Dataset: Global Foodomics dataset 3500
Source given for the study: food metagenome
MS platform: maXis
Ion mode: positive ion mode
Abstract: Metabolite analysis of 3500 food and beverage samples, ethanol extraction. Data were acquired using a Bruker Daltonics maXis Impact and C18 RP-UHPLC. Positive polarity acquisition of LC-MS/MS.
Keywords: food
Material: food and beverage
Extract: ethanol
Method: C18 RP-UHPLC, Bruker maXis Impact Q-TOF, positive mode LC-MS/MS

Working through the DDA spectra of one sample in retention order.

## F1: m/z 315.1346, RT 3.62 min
> 120.081/11 = C8H10N+ (C9H9NO4 lost)
> 145.029/4 = C9H5O2+ (C8H14N2O2 lost)
> 167.061/24 = C11H7N2+ (C6H12O4 lost)
> 169.077/5 = C11H9N2+ (C6H10O4 lost)
> 177.054/4 = C10H9O3+ (C7H10N2O lost)
> 185.071/58 = C11H9N2O+ (C6H10O3 lost)
> 186.074/7
> 193.076/7 = C13H9N2+ (C4H10O4 lost)
> 207.092/7 = C14H11N2+ (C3H8O4 lost)
> 211.087/59 = C13H11N2O+ (C4H8O3 lost)
> 212.090/7
> 213.066/9 = C12H9N2O2+ (C5H10O2 lost)
> 219.092/7 = C15H11N2+ (C2H8O4 lost)
> 222.078/9
> 235.086/21 = C15H11N2O+ (C2H8O3 lost)
> 236.094/10
> 237.101/7
> 239.081/25 = C14H11N2O2+ (C3H8O2 lost)
> 247.086/29 = C16H11N2O+ (CH8O3 lost)
> 265.097/15 = C16H13N2O2+ (CH6O2 lost)
> 283.108/100 = C16H15N2O3+ (CH4O lost)
> 284.112/12
ID: Ion C17H19N2O4+, likely [M+H]+ of C17H18N2O4; structure open. Class: Harmala alkaloids.
Candidates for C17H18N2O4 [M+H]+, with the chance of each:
- COC(CC(=O)c1nccc2c1[nH]c1ccccc12)C(O)CO (in silico), p=0.13
- not listed, p=0.87

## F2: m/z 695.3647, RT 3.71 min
> 221.130/3
> 222.113/43 = C12H16NO3+
> 223.114/3
> 293.186/24 = C16H25N2O3+
> 294.192/3
> 457.232/3 = C25H33N2O6+
> 474.262/3
> 513.306/5
> 531.324/5 = C33H43N2O4+ (C4H8N2O5 lost)
> 532.320/2
> 649.094/2
> 693.318/5
> 693.349/4
> 695.364/100 = precursor
ID: Ion C37H51N4O9+, likely [M+H]+ of C37H50N4O9; structure open. Class: Phenols.
Candidates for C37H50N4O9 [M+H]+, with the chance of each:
- NCCCN(CCCCN(CCCNC(=O)CCc1ccc(O)c(O)c1)C(=O)CCc1ccc(O)c(O)c1)C(=O)CCc1ccc(O)c(O)c1, p=0.19
- O=C(CCc1ccc(O)c(O)c1)NCCCNCCCCN(CCCNC(=O)CCc1ccc(O)c(O)c1)C(=O)CCc1ccc(O)c(O)c1 (in silico), p=0.19
- not listed, p=0.62

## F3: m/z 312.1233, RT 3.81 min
> 89.039/4 = C7H5+
> 117.033/28 = C8H5O+ (C10H13NO3 lost)
> 145.028/100 = C9H5O2+ (C9H13NO2 lost)
> 146.031/6
> 149.060/29 = C9H9O2+ (C9H9NO2 lost)
> 177.054/92 = C10H9O3+ (C8H9NO lost)
> 178.058/9
ID: Composition C18H18NO4+; not identified further.

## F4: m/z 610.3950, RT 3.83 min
> 128.072/7
> 136.063/5
> 267.153/8
> 273.222/4 = C19H29O+
> 303.050/12 = C15H11O7+
> 411.199/4
> 592.383/100 = C33H54NO8+ (H2O lost)
> 593.390/38
> 594.397/8
> 608.271/4
ID: Ion C33H56NO9+, likely [M+H]+ of C33H55NO9; structure open. Class: Steroids and steroid derivatives.

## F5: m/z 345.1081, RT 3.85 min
> 169.077/9
> 183.056/13 = C11H7N2O+ (C6H10O5 lost)
> 195.056/16 = C12H7N2O+ (C5H10O5 lost)
> 213.067/14 = C12H9N2O2+ (C5H8O4 lost)
> 222.077/10
> 225.066/23 = C13H9N2O2+ (C4H8O4 lost)
> 227.082/15 = C13H11N2O2+ (C4H6O4 lost)
> 229.061/9 = C12H9N2O3+ (C5H8O3 lost)
> 235.090/9
> 237.065/12 = C14H9N2O2+ (C3H8O4 lost)
> 251.082/25 = C15H11N2O2+ (C2H6O4 lost)
> 255.077/11 = C14H11N2O3+ (C3H6O3 lost)
> 263.080/26
> 265.061/12 = C15H9N2O3+ (C2H8O3 lost)
> 281.092/53 = C16H13N2O3+ (CH2O2 + H2O lost)
> 282.092/9
> 291.077/29 = C17H11N2O3+ (3 H2O lost)
> 299.102/89 = C16H15N2O4+ (CH2O2 lost)
> 300.107/10
> 309.088/87 = C17H13N2O4+ (2 H2O lost)
> 327.098/100 = C17H15N2O5+ (H2O lost)
> 328.101/12
ID: Ion C17H17N2O6+, likely [M+H]+ of C17H16N2O6; structure open. Class: Harmala alkaloids.

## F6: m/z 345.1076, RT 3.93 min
> 195.054/11 = C9H9NO4+•
> 207.091/12 = C14H11N2+ (C3H6O6 lost)
> 213.065/15 = C12H9N2O2+ (C5H8O4 lost)
> 222.077/12 = C11H12NO4+ (C6H5NO2 lost)
> 225.067/13 = C13H9N2O2+ (C4H8O4 lost)
> 227.080/13
> 235.087/10 = C15H11N2O+ (C2H6O5 lost)
> 237.065/17
> 251.081/22
> 255.078/13 = C14H11N2O3+ (C3H6O3 lost)
> 263.081/25 = C16H11N2O2+ (CH6O4 lost)
> 265.060/11 = C15H9N2O3+ (C2H8O3 lost)
> 281.094/47
> 282.096/13
> 291.076/21 = C17H11N2O3+ (3 H2O lost)
> 299.103/94 = C16H15N2O4+ (CH2O2 lost)
> 300.104/13
> 309.087/86 = C17H13N2O4+ (2 H2O lost)
> 310.090/15
> 327.098/100 = C17H15N2O5+ (H2O lost)
> 328.100/11
> 328.160/10
ID: Ion C17H17N2O6+, likely [M+H]+ of C17H16N2O6; structure open. Class: Harmala alkaloids.

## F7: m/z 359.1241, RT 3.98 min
> 195.056/11 = C12H7N2O+ (C6H12O5 lost)
> 205.076/5 = C14H9N2+ (C4H10O6 lost)
> 213.066/11 = C12H9N2O2+ (C6H10O4 lost)
> 221.070/5 = C14H9N2O+ (C4H10O5 lost)
> 222.078/9
> 225.066/17 = C13H9N2O2+ (C5H10O4 lost)
> 227.082/5 = C13H11N2O2+ (C5H8O4 lost)
> 233.072/8
> 235.087/11 = C15H11N2O+ (C3H8O5 lost)
> 251.081/33 = C15H11N2O2+ (C3H8O4 lost)
> 252.086/7
> 255.077/6 = C14H11N2O3+ (C4H8O3 lost)
> 263.082/14 = C16H11N2O2+ (C2H8O4 lost)
> 265.061/6 = C15H9N2O3+ (C3H10O3 lost)
> 281.092/36 = C16H13N2O3+ (C2H6O3 lost)
> 282.097/5
> 291.077/15 = C17H11N2O3+ (CH8O3 lost)
> 299.102/96 = C16H15N2O4+ (C2H4O2 lost)
> 300.106/11
> 309.087/29 = C17H13N2O4+ (CH6O2 lost)
> 327.098/100 = C17H15N2O5+ (CH4O lost)
> 328.101/10
ID: Ion C18H19N2O6+, likely [M+H]+ of C18H18N2O6; structure open.

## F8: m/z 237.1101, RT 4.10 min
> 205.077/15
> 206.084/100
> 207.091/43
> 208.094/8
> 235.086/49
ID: Unassigned.

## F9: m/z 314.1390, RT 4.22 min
> 89.039/4 = C7H5+
> 91.054/5 = C7H7+ benzyl/tropylium
> 93.071/6 = C7H9+
> 103.055/11 = C8H7+
> 117.034/27 = C8H5O+ (C10H15NO3 lost)
> 121.065/78 = C8H9O+ (piece *CCc1ccc(O)cc1)
> 122.068/5
> 145.028/96 = C9H5O2+ (C9H15NO2 lost)
> 146.032/9
> 149.060/19 = C9H9O2+ (piece *C=Cc1ccc(O)c(OC)c1)
> 177.055/100 = C10H9O3+ feruloyl acylium
> 178.060/6
ID: C18H19NO4, seen as [M+H]+. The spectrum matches feruloyltyramine, COc1cc(C=CC(=O)NCCc2ccc(O)cc2)ccc1O (MSI level 2). A positional isomer or stereoisomer could give the same spectrum. Belongs to Benzenoids > Phenols.

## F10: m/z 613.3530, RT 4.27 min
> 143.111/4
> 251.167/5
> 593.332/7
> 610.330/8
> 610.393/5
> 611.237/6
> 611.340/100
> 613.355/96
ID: C30H43F2N10O2+ fits the precursor and fragments; [M+H]+ of C30H42F2N10O2. Structure not assigned.

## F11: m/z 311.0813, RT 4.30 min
> 92.050/8 = C6H6N+
> 108.045/37 = C6H6NO+
> 127.050/4 = C5H7N2O2+ (C7H8N2O2S lost)
> 141.053/5
> 154.061/11 = C6H8N3O2+ (C6H7NO2S lost)
> 155.069/8
> 156.011/38 = C6H6NO2S+ (C6H9N3O2 lost)
> 156.077/100 = C6H10N3O2+ (C6H5NO2S lost)
> 157.079/6
> 173.058/9
> 218.024/8 = C6H8N3O4S+ (C6H7N lost)
> 230.080/5
> 245.104/12 = C12H13N4O2+ (H2O2S lost)
> 311.081/20 = precursor
ID: Composition C12H15N4O4S+; not identified further. Class: Benzene and substituted derivatives.

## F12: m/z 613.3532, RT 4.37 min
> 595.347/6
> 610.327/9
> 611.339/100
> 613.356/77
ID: Not annotated.

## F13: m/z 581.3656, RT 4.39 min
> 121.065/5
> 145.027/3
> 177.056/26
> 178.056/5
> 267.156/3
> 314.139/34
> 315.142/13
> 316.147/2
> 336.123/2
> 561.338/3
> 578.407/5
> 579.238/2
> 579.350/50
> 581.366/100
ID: No confident match or formula.

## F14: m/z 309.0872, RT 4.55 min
> 180.081/5 = C13H10N+ (C4H3NO4 lost)
> 205.076/7 = C14H9N2+ (C3H4O4 lost)
> 206.084/24 = C14H10N2+•
> 207.091/10
> 234.079/5
> 235.086/9 = C15H11N2O+ (C2H2O3 lost)
> 263.081/100 = C16H11N2O2+ (CH2O2 lost)
> 264.084/12
> 281.092/9 = C16H13N2O3+ (CO lost)
> 309.087/4 = precursor
ID: Composition C17H13N2O4+; not identified further. Class: Harmala alkaloids.

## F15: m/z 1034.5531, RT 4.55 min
> 85.030/1
> 115.041/1 = C8H5N+•
> 133.050/1 = C5H9O4+
> 145.049/3 = C6H9O4+
> 163.061/2
> 255.208/3
> 273.222/2 = C19H29O+
> 295.101/1
> 309.088/1
> 325.114/1 = C12H21O10+
> 398.340/2
> 416.352/7 = C27H46NO2+
> 417.354/2
> 435.272/1
> 436.281/1
> 578.407/3 = C33H56NO7+
> 579.412/1
> 1016.530/1
> 1032.537/2
> 1034.552/100 = precursor
ID: Level 3: C50H83NO21 | [M+H]+ | Tomatine or isomer | CC1CCC2(NC1)OC1CC3C4CCC5CC(OC6OC(CO)C(OC7OC(CO)C(O)C(OC8OCC(O)C(O)C8O)C7OC7OC(CO)C(O)C(O)C7O)C(O)C6O)CCC5(C)C4CCC3(C)C1C2C. Compound class: Lipids and lipid-like molecules / Steroids and steroid derivatives.

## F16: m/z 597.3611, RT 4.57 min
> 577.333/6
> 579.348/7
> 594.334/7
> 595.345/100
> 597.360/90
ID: Not annotated.

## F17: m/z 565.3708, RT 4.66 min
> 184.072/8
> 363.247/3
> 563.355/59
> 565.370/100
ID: Unassigned.

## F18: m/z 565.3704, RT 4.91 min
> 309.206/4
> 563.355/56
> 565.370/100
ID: Not annotated.

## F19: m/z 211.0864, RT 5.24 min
> 115.054/6
> 140.049/6
> 167.061/16 = C11H7N2+ (C2H4O lost)
> 168.067/5
> 169.076/100 = C11H9N2+ (C2H2O lost)
> 170.079/9
> 185.071/8 = C11H9N2O+ (C2H2 lost)
> 192.068/6
> 193.076/89 = C13H9N2+ (H2O lost)
> 194.078/7
> 211.087/87 = precursor
ID: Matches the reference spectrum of 1-acetyl beta carboline. Formula C13H10N2O, ion [M+H]+, structure CC(=O)c1nccc2c1[nH]c1ccccc12. Class: Alkaloids and derivatives > Harmala alkaloids.

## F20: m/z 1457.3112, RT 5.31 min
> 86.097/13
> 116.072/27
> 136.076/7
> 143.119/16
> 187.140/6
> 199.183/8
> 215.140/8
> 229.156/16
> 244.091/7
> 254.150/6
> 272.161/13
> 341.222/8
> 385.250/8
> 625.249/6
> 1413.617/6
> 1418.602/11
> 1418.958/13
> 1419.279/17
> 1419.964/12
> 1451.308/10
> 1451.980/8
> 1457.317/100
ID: No annotation.

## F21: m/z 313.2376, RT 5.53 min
> 79.055/9 = C6H7+
> 81.071/9 = C6H9+
> 91.054/6 = C7H7+
> 95.085/8 = C7H11+
> 99.081/12 = C6H11O+
> 105.069/9
> 107.086/12 = C8H11+
> 109.102/15 = C8H13+
> 119.087/8
> 121.101/7 = C9H13+ (C9H20O4 lost)
> 125.095/6
> 127.111/18 = C8H15O+ (C10H18O3 lost)
> 133.101/10 = C10H13+ (C8H20O4 lost)
> 135.117/20 = C10H15+ (C8H18O4 lost)
> 141.127/100 = C9H17O+ (C9H16O3 lost)
> 142.130/9
> 151.112/10 = C10H15O+ (C8H18O3 lost)
> 153.128/20 = C10H17O+ (C8H16O3 lost)
> 163.112/19 = C11H15O+ (C7H18O3 lost)
> 179.143/7 = C12H19O+ (C6H14O3 lost)
> 277.216/19 = C18H29O2+ (2 H2O lost)
> 295.226/17
ID: Composition C18H33O4+; not identified further.

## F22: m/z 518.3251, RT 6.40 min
> 86.095/6
> 104.107/4 = C5H14NO+
> 125.000/18 = C2H6O4P+
> 149.132/6 = C11H17+
> 184.073/100 = C5H15NO4P+
> 185.081/11 = C9H13O4+
> 261.223/11
> 373.156/5
> 515.370/29
> 516.374/15
> 518.333/6
ID: lysophosphatidylcholine; LPC 18:3; C26H48NO7P; [M+H]+. The chain is known only by its carbons and double bonds.

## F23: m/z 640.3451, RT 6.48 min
> 188.092/4 = C8H14NO4+
> 220.037/12 = C7H11NO5P+
> 337.274/100 = C21H37O3+
> 338.278/23
ID: Composition C29H55NO12P+; not identified further. Class: Glycerophospholipids.

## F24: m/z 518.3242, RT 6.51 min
> 104.107/17 = C5H14NO+
> 125.000/9 = C2H6O4P+
> 184.073/100 = C5H15NO4P+
> 185.076/10
> 337.272/12
> 500.314/5 = C26H47NO6P+ (H2O lost)
> 515.262/18
> 515.370/16
> 516.267/14
> 516.375/6
> 518.326/18 = precursor
ID: LPC 18:3, C26H48NO7P, [M+H]+; lysophosphatidylcholine by its class-specific fragments. The chain is known only by its carbons and double bonds.

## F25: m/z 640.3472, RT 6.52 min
> 133.104/5
> 188.089/6
> 220.035/15
> 268.060/6
> 286.990/13
> 337.273/100 = C21H37O3+
> 338.277/23
> 339.284/5
> 461.195/8
> 462.215/5
> 638.409/5
ID: Composition C29H55NO12P+; not identified further. Class: Glycerophospholipids.
